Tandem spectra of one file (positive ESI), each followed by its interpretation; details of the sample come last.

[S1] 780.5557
- abundant (>30%): 184.0727 [C5H15NO4P+],780.5516 [precursor]
- low abundance (<10%): 721.4819
ID: Likely formula C44H78NO8P ([M+H]+, ion C44H79NO8P+). Class: Glycerophospholipids. RT 271 s.

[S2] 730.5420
- abundant (>30%): 184.0727 [C5H15NO4P+],730.5369 [precursor]
- low abundance (<10%): 185.0756
ID: Ion formula C40H77NO8P+; adduct and structure open. Class: Glycerophospholipids. RT 286 s.

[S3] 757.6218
- abundant (>30%): 184.0726 [C5H15NO4P+]
- less abundant (10-30%): 757.6198 [precursor]
ID: [M+H]+ of SM 38:2;O2, C43H85N2O6P. RT 393 s.

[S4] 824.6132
- abundant (>30%): 824.6108 [precursor]
- less abundant (10-30%): 741.5300,765.5380 [C42H79NaO8P+ loss of C3H9N],766.5474
- low abundance (<10%): 86.0968 [C5H12N+],87.0992,162.9547,184.0725,262.7592,438.5186,558.4631,603.5873,641.5348,642.5562,682.4523,740.5143,764.5347,765.4779,766.4823,822.4063
ID: Likely formula C45H88NO8P ([M+Na]+, ion C45H88NNaO8P+). Class: Glycerophospholipids. RT 619 s.

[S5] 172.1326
- abundant (>30%): 172.1324 [precursor]
- less abundant (10-30%): 58.0654 [C3H8N+],69.0708 [C5H9+]
- low abundance (<10%): 57.0322,70.0659 [C4H8N+],114.0848,154.1234 [C9H16NO+ loss of H2O]
ID: Likely formula C9H17NO2 ([M+H]+, ion C9H18NO2+). RT 796 s.

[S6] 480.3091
- abundant (>30%): 44.0501 [C2H6N+],339.2871 [C21H39O3+]
- less abundant (10-30%): 62.0604 [C2H8NO+],81.0694 [C6H9+],104.1067 [C5H14NO+],216.0607,308.2900,309.3001,340.2893
- low abundance (<10%): 155.0133,172.1135,184.0744 [C12H10NO+],203.1051,273.2485,349.1743,437.0359,462.1692
ID: Ion formula C23H47NO7P+; adduct and structure open. Class: Glycerophospholipids. RT 813 s.

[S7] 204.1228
- abundant (>30%): 85.0284 [C4H5O2+]
- less abundant (10-30%): 72.0789,101.0785,145.0468,204.1219 [precursor]
- low abundance (<10%): 43.0558,57.0353,60.0812 [C3H10N+],71.0626,74.0527,74.0828,88.0868,100.0763 [C5H10NO+],129.0692,169.0718
ID: Ion formula C9H18NO4+; adduct and structure open. RT 1096 s.

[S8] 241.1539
- abundant (>30%): 241.1544 [precursor]
- less abundant (10-30%): 58.0653 [C3H8N+],84.0815 [C5H10N+]
- low abundance (<10%): 43.0178 [C2H3O+],46.0358,57.0331 [C3H5O+],69.0701 [C5H9+],70.0642 [C4H8N+],89.0564,98.0938,128.1066 [C7H14NO+],135.0499,144.0985,196.0973 [C10H14NO3+ loss of C2H7N],198.2182,223.1953
ID: Ion formula C12H21N2O3+; adduct and structure open. Class: Carboxylic acids and derivatives. RT 1230 s.
Ranked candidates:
N,N-dimethyl-prolyl-proline, C[N+]1(C)CCCC1C(=O)N1CCCC1C(=O)O as [M]+, p=30%
CN(C)CCC=CC(=O)N1CCCC1C(=O)O as [M+H]+ (in silico), p=3%
other, p=67%

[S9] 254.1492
- abundant (>30%): 110.0715 [C5H8N3+],208.1435 [C11H18N3O+ loss of CH2O2]
- less abundant (10-30%): 43.0185,83.0580,95.0589,112.0879,135.0782,236.1336
- low abundance (<10%): 43.0423,55.9188,110.0981,111.0544 [C5H7N2O+],128.0343,154.0864,156.0766 [C6H10N3O2+ loss of C6H10O],180.1205,193.1361,207.1134,209.1251
ID: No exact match. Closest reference: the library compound, CCCC(C)NC(Cc1cnc[nH]1)C(=O)O ([M+H]+ 226.1550), shifted by +27.9949 (+CO). Ion C12H20N3O3+, neutral C12H19N3O3. The link is tentative. RT 1309 s.

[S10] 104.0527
- abundant (>30%): 61.0107 [C2H5S+ loss of C2H5N]
- less abundant (10-30%): 56.0498 [C3H6N+ loss of CH4S]
- low abundance (<10%): 45.0332,57.0321,58.0653 [C3H8N+ loss of CH2S],60.0809,104.0561
ID: Likely formula C4H9NS ([M+H]+, ion C4H10NS+). RT 1392 s.
Ranked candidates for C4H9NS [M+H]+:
CSCCC=N (in silico), p=17%
1-(methylsulfanylmethyl)aziridine, CSCN1CC1, p=10%
N-(methylsulfanylmethyl)ethenamine, C=CNCSC, p=5%
other, p=68%

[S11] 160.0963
- abundant (>30%): 100.0753 [C5H10NO+ loss of C2H4O2],160.0954 [precursor]
- less abundant (10-30%): 114.0900
- low abundance (<10%): 58.0646,72.0809,85.0880,132.0795,145.0615
ID: Ion formula C7H14NO3+; adduct and structure open. RT 1463 s.

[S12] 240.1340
- abundant (>30%): 110.0715 [C5H8N3+],194.1279 [C10H16N3O+ loss of CH2O2]
- less abundant (10-30%): 43.0187 [C2H3O+],95.0599 [C5H7N2+],112.0874 [C5H10N3+]
- low abundance (<10%): 68.0500 [C4H6N+],82.0531,83.0603,98.0840,110.0479,110.1058,156.0758 [C6H10N3O2+ loss of C5H8O],167.1239,176.1177 [C10H14N3+ loss of CH2O2 + H2O],179.1177 [C10H15N2O+ loss of CH3NO2],181.0186,195.1144,240.1301
ID: Likely formula C11H17N3O3 ([M+H]+, ion C11H18N3O3+). Class: Carboxylic acids and derivatives. RT 1469 s.

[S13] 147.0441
- abundant (>30%): 58.0657,91.0543 [C7H7+ loss of C2O2],119.0488 [C8H7O+ loss of CO]
- less abundant (10-30%): 65.0388 [C5H5+ loss of C4H2O2]
- low abundance (<10%): 43.0428,72.0819,93.0412,116.0705
ID: Ion formula C9H7O2+; adduct and structure open. RT 1502 s.

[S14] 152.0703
- abundant (>30%): 92.0494 [C6H6N+ loss of C2H4O2],107.0725 [C7H9N+•],110.0591 [C6H8NO+ loss of C2H2O],152.0690 [precursor]
- less abundant (10-30%): 42.0346 [C2H4N+],43.0181 [C2H3O+],93.0575 [C6H7N+•],134.0584,134.0931
- low abundance (<10%): 58.0660,59.0723,65.0379 [C5H5+ loss of C3H5NO2],80.0518,93.0445,94.0063,94.0281 [C5H4NO+ loss of C3H6O],106.0632,109.9736
ID: Ion formula C8H10NO2+; adduct and structure open. RT 1550 s.

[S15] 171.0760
- abundant (>30%): 56.0489 [C3H6N+],95.0603 [C5H7N2+ loss of C2H4O3],96.0671,114.0537,125.0703 [C6H9N2O+ loss of CH2O2],171.0755 [precursor]
- less abundant (10-30%): 67.0406,68.0495 [C4H6N+],95.0876,97.0755 [C5H9N2+ loss of C2H2O3],153.0622,154.0234
- low abundance (<10%): 77.9714,100.0863,114.0885,135.0405
ID: Likely formula C7H10N2O3 ([M+H]+, ion C7H11N2O3+). Class: Azoles. RT 1576 s.
Ranked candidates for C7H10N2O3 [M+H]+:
1-methyl-5-imidazolelactic acid, Cn1cncc1CC(O)C(=O)O, p=33%
other, p=67%

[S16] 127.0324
- abundant (>30%): 41.0389 [C3H5+ loss of C2H2N2S],67.0423,68.0499 [C4H6N+ loss of CHNS],69.0569,85.0509,127.0331 [precursor]
- less abundant (10-30%): 42.0346 [C2H4N+ loss of C3H3NS],45.0439,54.0325,55.0314,56.0514,69.0327,70.0645,94.0509,95.0595 [C5H7N2+ loss of S]
- low abundance (<10%): 43.0400,58.9948 [C2H3S+ loss of C3H4N2],59.0612,68.0237,69.0886,81.0674,82.0517,82.9963,83.0751
ID: Ion formula C5H7N2S+; adduct and structure open. May be an in-source fragment. RT 1604 s.

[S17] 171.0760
- abundant (>30%): 96.0681,125.0715 [C6H9N2O+ loss of CH2O2]
- less abundant (10-30%): 70.0277 [C3H4NO+],81.0469,95.0614,96.9377
- low abundance (<10%): 143.0615,171.0723
ID: Likely formula C7H10N2O3 ([M+H]+, ion C7H11N2O3+). Class: Azoles. RT 1650 s.
Ranked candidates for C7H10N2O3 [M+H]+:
1-methyl-5-imidazolelactic acid, Cn1cncc1CC(O)C(=O)O, p=48%
other, p=52%

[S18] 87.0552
- abundant (>30%): 44.0133 [CH2NO+ loss of C2H5N],44.0499 [C2H6N+ loss of HNCO]
- less abundant (10-30%): 40.0273,43.0305
- low abundance (<10%): 58.0288 [C2H4NO+ loss of CH3N],58.0615,68.0489
ID: Likely formula C3H6N2O ([M+H]+, ion C3H7N2O+). RT 1698 s.
Ranked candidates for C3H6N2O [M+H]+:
1-methyl-1,3-diazetidin-2-one, CN1CNC1=O, p=18%
2-Imidazolidinone, O=C1NCCN1, p=11%
other, p=71%

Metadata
Organism: Homo sapiens
MS platform: 6545 Q-TOF LC/MS
Sample metadata: dose: 12 uL injection
Title: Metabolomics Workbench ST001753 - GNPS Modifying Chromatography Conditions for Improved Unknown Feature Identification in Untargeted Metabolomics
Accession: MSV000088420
